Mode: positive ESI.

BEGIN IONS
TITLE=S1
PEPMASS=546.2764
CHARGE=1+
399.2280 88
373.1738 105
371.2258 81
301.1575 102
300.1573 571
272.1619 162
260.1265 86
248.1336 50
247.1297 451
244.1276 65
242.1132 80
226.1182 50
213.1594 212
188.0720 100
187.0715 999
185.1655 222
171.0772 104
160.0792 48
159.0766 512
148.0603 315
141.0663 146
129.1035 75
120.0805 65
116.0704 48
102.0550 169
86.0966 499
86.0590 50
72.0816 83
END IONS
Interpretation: Ion C23H40N5O10+, likely [M+H]+ of C23H39N5O10; structure open. Estimated probability 0.98. RT = 129 s.
Fragment ions: 373.1738: C15H25N4O7+; 300.1573: C13H22N3O5+; 272.1619: C12H22N3O4+; 247.1297: C10H19N2O5+; 242.1132: C10H16N3O4+; 226.1182: C10H16N3O3+; 213.1594: C11H21N2O2+; 187.0715: C7H11N2O4+; 185.1655: C10H21N2O+; 171.0772: C7H11N2O3+; 159.0766: C6H11N2O3+; 148.0603: C5H10NO4+; 141.0663: C6H9N2O2+; 129.1035: C6H13N2O+; 120.0805: C8H10N+; 116.0704: C5H10NO2+; 102.0550: C4H8NO2+; 86.0966: C5H12N+; 72.0816: C4H10N+

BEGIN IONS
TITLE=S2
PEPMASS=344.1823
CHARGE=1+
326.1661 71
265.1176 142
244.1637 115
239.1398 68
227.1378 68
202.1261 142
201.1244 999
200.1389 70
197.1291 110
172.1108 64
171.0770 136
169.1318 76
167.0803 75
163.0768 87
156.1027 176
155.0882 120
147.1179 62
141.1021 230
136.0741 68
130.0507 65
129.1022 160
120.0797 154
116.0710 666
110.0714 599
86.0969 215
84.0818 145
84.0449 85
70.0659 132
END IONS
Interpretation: The ion is C15H26N3O6+. Class: Carboxylic acids and derivatives. Possibly formed in the source. Estimated probability 0.99. RT = 129 s.
Fragment ions: 265.1176: C13H17N2O4+ loss of C2H9NO2; 239.1398: C12H19N2O3+; 201.1244: C9H17N2O3+; 200.1389: C9H18N3O2+; 197.1291: C10H17N2O2+; 171.0770: C7H11N2O3+; 156.1027: C8H14NO2+; 147.1179: C11H15+; 141.1021: C7H13N2O+; 130.0507: C5H8NO3+; 129.1022: C6H13N2O+; 116.0710: C5H10NO2+; 110.0714: C5H8N3+; 86.0969: C5H12N+; 84.0818: C5H10N+; 84.0449: C4H6NO+; 70.0659: C4H8N+

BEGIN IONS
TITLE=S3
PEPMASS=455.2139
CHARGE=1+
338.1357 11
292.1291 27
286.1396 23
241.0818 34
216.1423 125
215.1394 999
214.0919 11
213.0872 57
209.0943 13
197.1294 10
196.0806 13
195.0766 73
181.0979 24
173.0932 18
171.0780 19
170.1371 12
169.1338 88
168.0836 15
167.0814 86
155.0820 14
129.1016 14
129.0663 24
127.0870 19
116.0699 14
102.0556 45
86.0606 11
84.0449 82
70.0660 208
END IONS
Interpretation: The ion is C20H31N4O8+. Class: Polypeptides. Estimated probability 0.99. RT = 137 s.
Fragment ions: 215.1394: C10H19N2O3+; 213.0872: C9H13N2O4+; 195.0766: C9H11N2O3+; 169.1338: C9H17N2O+; 167.0814: C8H11N2O2+; 102.0556: C4H8NO2+; 84.0449: C4H6NO+; 70.0660: C4H8N+

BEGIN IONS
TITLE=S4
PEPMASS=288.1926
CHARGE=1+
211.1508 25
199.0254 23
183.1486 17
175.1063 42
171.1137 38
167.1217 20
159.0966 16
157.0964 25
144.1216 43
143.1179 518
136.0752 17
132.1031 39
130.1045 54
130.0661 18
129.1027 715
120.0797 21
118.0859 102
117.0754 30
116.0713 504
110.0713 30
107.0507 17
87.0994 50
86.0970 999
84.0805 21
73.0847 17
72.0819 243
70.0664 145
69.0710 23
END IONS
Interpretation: Ion C13H26N3O4+, likely [M+H]+ of C13H25N3O4; structure open. Estimated probability 0.97. RT = 140 s.
Fragment ions: 143.1179: C7H15N2O+; 129.1027: C6H13N2O+; 118.0859: C5H12NO2+; 116.0713: C5H10NO2+; 86.0970: C5H12N+; 72.0819: C4H10N+
Possible structures for C13H25N3O4 [M+H]+ (probability): Gly-Ile-Val, CCC(C)C(NC(=O)CN)C(=O)NC(C(=O)O)C(C)C 7%; Gly-Val-Ile, CCC(C)C(NC(=O)C(NC(=O)CN)C(C)C)C(=O)O 6%; other 87%

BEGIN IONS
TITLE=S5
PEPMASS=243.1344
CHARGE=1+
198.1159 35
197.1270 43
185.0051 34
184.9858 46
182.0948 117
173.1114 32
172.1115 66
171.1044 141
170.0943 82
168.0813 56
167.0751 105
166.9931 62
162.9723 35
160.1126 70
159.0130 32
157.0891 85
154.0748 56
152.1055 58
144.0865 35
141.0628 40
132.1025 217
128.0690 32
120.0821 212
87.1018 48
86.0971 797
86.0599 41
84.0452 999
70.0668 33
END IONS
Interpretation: The ion is C11H19N2O4+. Class: Carboxylic acids and derivatives. Estimated probability 1.00. RT = 148 s.
Fragment ions: 182.0948: C10H14O3+•; 132.1025: C6H14NO2+; 86.0971: C5H12N+; 86.0599: C4H8NO+; 84.0452: C4H6NO+

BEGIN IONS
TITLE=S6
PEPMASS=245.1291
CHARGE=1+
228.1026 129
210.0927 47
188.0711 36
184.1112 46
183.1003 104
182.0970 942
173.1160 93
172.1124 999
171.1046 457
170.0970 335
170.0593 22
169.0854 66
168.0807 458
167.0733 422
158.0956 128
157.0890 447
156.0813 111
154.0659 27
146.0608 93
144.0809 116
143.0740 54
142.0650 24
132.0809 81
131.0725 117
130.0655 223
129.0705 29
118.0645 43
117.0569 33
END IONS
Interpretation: The ion is C14H17N2O2+. Estimated probability 1.00. RT = 151 s.
Fragment ions: 228.1026: C14H14NO2+ loss of NH3; 210.0927: C14H12NO+ loss of H2O + NH3; 182.0970: C13H12N+ loss of CH5NO2; 172.1124: C12H14N+ loss of C2H3NO2; 171.1046: C12H13N+•; 170.0970: C12H12N+ loss of C2H5NO2; 168.0807: C12H10N+ loss of C2H7NO2; 167.0733: C12H9N+•; 157.0890: C11H11N+•; 156.0813: C11H10N+ loss of C3H7NO2; 146.0608: C9H8NO+ loss of C5H9NO; 144.0809: C10H10N+; 132.0809: C9H10N+; 131.0725: C9H9N+•; 130.0655: C9H8N+; 118.0645: C8H8N+

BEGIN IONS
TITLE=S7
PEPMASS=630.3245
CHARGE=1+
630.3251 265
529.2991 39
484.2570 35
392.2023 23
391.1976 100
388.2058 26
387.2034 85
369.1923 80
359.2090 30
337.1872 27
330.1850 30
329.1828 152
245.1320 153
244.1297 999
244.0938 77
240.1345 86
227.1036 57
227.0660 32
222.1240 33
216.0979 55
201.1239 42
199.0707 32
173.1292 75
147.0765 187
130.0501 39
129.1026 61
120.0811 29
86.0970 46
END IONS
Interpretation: Ion C30H44N7O8+, likely [M+H]+ of C30H43N7O8; structure open. Class: Polypeptides. Estimated probability 0.96. RT = 152 s.
Fragment ions: 630.3251: C30H44N7O8+ precursor; 391.1976: C19H27N4O5+; 329.1828: C14H25N4O5+; 244.1297: C10H18N3O4+; 240.1345: C11H18N3O3+; 216.0979: C8H14N3O4+; 201.1239: C9H17N2O3+; 173.1292: C8H17N2O2+; 147.0765: C5H11N2O3+; 129.1026: C6H13N2O+; 86.0970: C5H12N+
Possible structures for C30H43N7O8 [M+H]+ (probability): NCCCCC(NC(=O)C1CCC(=O)N1)C(=O)NC(Cc1ccccc1)C(=O)N1CCCC1C(=O)NC(CCC(N)=O)C(=O)O (in silico) 23%; other 77%

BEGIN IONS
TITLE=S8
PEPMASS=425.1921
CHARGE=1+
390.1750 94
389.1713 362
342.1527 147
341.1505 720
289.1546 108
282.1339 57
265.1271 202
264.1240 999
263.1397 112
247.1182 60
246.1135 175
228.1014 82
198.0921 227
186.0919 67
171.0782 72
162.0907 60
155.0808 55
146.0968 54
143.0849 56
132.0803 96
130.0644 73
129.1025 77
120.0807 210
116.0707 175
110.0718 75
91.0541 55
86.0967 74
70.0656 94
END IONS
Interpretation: Ion C20H29N2O8+, likely [M+H]+ of C20H28N2O8; structure open. Class: Carboxylic acids and derivatives. Estimated probability 0.98. RT = 153 s.
Fragment ions: 389.1713: C20H25N2O6+ loss of 2 H2O; 341.1505: C19H21N2O4+ loss of CH8O4; 289.1546: C16H21N2O3+; 282.1339: C14H20NO5+; 264.1240: C14H18NO4+; 263.1397: C14H19N2O3+; 246.1135: C14H16NO3+; 228.1014: C14H14NO2+; 198.0921: C13H12NO+; 186.0919: C12H12NO+; 146.0968: C10H12N+; 143.0849: C11H11+; 132.0803: C9H10N+; 129.1025: C6H13N2O+; 120.0807: C8H10N+; 116.0707: C5H10NO2+; 91.0541: C7H7+; 86.0967: C5H12N+; 70.0656: C4H8N+
Possible structures for C20H28N2O8 [M+H]+ (probability): O=C(CNC(Cc1ccccc1)C(=O)N1CCCC1C(=O)O)C(O)C(O)C(O)CO (in silico) 19%; O=C(O)C1CCCN1C(=O)C(Cc1ccccc1)NCC1(O)OC(CO)C(O)C1O (in silico) 4%; other 77%

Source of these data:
Source: Bacteroides vulgatus
Mass spectrometer: impact HD
Study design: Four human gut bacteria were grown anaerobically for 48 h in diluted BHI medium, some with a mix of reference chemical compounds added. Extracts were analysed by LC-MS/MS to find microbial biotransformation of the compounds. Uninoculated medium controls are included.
Setting: anaerobic
Time: 48 h
Extract: methanol-water (1:1)
Strain: ATCC 8482
Material: bacterial culture
Treatment: no compound mix (control)
Medium: diluted BHI
Project: Human Gut Bacteria Pilot Biotransformation 48h
